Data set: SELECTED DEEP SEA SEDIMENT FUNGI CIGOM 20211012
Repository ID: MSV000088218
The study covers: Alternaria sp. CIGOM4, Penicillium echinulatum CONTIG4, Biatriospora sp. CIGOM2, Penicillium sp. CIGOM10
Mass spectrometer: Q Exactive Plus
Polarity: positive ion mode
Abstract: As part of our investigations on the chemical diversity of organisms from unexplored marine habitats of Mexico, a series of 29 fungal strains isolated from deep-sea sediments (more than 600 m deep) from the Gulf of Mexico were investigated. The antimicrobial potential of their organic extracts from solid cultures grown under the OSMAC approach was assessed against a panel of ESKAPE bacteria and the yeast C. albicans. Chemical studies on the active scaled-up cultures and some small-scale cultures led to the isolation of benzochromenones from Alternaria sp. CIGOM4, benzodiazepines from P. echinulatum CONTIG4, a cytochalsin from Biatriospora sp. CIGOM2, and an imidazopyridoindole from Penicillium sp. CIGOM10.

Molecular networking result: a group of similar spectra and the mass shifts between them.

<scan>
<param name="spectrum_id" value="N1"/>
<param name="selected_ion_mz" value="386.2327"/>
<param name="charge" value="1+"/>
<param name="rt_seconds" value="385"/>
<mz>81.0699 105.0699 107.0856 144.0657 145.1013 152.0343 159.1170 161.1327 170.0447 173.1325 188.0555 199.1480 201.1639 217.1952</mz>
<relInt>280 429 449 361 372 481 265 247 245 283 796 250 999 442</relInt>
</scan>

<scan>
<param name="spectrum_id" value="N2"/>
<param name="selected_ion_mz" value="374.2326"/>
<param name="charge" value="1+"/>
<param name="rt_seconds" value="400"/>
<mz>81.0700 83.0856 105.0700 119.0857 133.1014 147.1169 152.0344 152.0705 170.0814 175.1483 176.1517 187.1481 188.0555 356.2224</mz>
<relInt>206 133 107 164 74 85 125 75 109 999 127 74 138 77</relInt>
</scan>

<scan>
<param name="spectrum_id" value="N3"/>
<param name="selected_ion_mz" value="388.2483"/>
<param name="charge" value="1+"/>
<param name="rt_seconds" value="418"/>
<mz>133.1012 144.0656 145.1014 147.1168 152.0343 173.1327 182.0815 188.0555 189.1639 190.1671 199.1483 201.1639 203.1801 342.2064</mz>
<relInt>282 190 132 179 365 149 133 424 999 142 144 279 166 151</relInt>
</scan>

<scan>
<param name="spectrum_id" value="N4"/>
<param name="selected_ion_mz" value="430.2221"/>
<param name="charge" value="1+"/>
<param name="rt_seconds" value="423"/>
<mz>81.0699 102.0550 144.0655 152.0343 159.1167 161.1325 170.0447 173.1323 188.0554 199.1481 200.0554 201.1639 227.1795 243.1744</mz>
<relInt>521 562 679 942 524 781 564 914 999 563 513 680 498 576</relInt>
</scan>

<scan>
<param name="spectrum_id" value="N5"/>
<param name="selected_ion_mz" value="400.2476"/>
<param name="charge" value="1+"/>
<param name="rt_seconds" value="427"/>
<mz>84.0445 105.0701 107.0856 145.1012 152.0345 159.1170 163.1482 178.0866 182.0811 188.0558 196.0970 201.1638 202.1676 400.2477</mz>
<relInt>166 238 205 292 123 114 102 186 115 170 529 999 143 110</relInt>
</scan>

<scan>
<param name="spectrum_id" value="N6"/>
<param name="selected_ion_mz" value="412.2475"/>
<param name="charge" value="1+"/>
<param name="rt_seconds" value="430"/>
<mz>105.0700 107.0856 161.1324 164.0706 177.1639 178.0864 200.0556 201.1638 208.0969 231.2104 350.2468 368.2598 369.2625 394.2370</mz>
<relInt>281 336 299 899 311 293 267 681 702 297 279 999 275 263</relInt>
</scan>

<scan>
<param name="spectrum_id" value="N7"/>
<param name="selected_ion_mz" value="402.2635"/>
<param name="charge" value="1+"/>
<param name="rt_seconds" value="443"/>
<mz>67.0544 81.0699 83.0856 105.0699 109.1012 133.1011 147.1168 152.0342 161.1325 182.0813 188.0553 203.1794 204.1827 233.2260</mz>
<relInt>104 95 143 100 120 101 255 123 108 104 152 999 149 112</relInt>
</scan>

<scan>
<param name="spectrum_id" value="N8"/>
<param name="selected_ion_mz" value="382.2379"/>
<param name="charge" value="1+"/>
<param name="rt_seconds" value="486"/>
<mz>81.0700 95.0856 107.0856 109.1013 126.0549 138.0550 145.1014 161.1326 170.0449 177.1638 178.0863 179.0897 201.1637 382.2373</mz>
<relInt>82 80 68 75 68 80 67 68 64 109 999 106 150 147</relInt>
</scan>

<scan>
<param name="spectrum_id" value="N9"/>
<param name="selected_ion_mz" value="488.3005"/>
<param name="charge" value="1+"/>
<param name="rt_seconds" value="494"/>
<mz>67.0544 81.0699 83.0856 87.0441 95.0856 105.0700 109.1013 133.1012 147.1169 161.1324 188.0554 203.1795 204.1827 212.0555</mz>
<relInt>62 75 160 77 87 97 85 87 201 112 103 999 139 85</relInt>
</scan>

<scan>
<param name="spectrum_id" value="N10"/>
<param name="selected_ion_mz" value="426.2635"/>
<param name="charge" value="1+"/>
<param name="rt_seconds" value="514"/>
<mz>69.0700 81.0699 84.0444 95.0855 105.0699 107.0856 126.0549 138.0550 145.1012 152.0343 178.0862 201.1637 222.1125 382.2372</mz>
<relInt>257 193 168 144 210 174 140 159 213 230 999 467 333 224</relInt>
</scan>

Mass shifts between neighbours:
N5 vs N2: delta m/z 26.0150, +C2H2
N7 vs N5: delta m/z 2.0159, +H2
N10 vs N5: delta m/z 26.0159, +C2H2
N5 vs N1: delta m/z 14.0150, +CH2
N5 vs N8: delta m/z 18.0097, +H2O
N3 vs N2: delta m/z 14.0157, +CH2
N9 vs N7: delta m/z 86.0370, +C4H6O2
N10 vs N6: delta m/z 14.0160, +CH2
N4 vs N1: delta m/z 43.9894, +CO2

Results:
N5: Fragment formulas: 201.1638 C15H21+, 196.0970 C10H14NO3+, 145.1012 C11H13+. [M+H]+ of C24H33NO4. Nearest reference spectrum Altersetin, CC=CC=CC1C=CC2CC(C)CCC2C1(C)C(O)=C1C(=O)C(C(C)O)N=C1O; the fit is partial, so an isomer is as likely. Could also be CC=CC=CC1C=CC2CC(C)CCC2C1(C)C(=O)c1c(O)[nH]c(C(C)O)c1O.
N2: Fragment formulas: 175.1483 C13H19+, 170.0814 C8H12NO3+, 152.0344 C7H6NO3+, 119.0857 C9H11+, 83.0856 C6H11+, 81.0700 C6H9+. [M+H]+ of C22H31NO4. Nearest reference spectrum Equisetin, CC=CC1C=CC2CC(C)CCC2C1(C)C(O)=C1C(=O)C(CO)N(C)C1=O; the fit is partial, so an isomer is as likely. Belongs to Pyrrolidines.
N7: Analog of Altersetin (CC=CC=CC1C=CC2CC(C)CCC2C1(C)C(O)=C1C(=O)C(C(C)O)N=C1O); mass difference +2.0157, +H2. Formula C24H35NO4, [M+H]+. The link is tentative.
N10: Fragments: 382.2372 C24H32NO3+, 222.1125 C12H16NO3+, 201.1637 C15H21+, 178.0862 C10H12NO2+, 152.0343 C7H6NO3+, 69.0700 C5H9+. Tentative composition C26H36NO4+.
N1: Assigned ions: 217.1952 C16H25+, 201.1639 C15H21+, 152.0343 C7H6NO3+, 107.0856 C8H11+. C23H32NO4+; most likely C23H31NO4 as [M+H]+. No structure assigned.
N8: Ion formula C24H32NO3+; adduct and structure open.
N3: Fragments: 201.1639 C15H21+, 189.1639 C14H21+, 152.0343 C7H6NO3+, 147.1168 C11H15+, 144.0656 C6H10NO3+, 133.1012 C10H13+. C23H34NO4+; most likely C23H33NO4 as [M+H]+. No structure assigned.
N9: Ion formula C28H42NO6+; adduct and structure open.
N6: Assigned ions: 368.2598 C24H34NO2+, 208.0969 C11H14NO3+, 201.1638 C15H21+, 177.1639 C13H21+, 164.0706 C9H10NO2+, 107.0856 C8H11+. C25H34NO4+; most likely C25H33NO4 as [M+H]+. No structure assigned.
N4: Ion formula C24H32NO6+; adduct and structure open.
